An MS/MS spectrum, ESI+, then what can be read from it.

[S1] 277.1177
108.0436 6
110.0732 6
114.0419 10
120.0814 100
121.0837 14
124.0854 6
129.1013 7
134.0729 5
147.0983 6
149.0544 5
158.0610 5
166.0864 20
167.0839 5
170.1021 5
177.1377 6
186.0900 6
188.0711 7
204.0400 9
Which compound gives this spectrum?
Likely formula C14H16N2O4 ([M+H]+, ion C14H17N2O4+). Likely class: Carboxylic acids and derivatives. Estimated probability 0.86. Retention time: 2.8 min.
Structure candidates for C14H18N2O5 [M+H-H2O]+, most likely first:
0.13 Glutamylphenylalanine, NC(CCC(=O)NC(Cc1ccccc1)C(=O)O)C(=O)O
0.87 none of these
Fragment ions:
188.0711: C11H10NO2+ (C3H7NO2 lost)
177.1377: C11H17N2+ (C3O4 lost)
166.0864: C9H12NO2+ (C5H5NO2 lost)
158.0610: C10H8NO+ (C4H9NO3 lost)
129.1013: C6H13N2O+ (C8H4O3 lost)
120.0814: C8H10N+ (C6H7NO4 lost)
108.0436: C6H6NO+ (C8H11NO3 lost)

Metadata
Sample origin: Bacillus subtilis
Instrument: maXis
Strain: EA-CB0015
Genotype: morphotype T
Title: Morphotypes of Bacillus subtilis EA-CB0015
Repository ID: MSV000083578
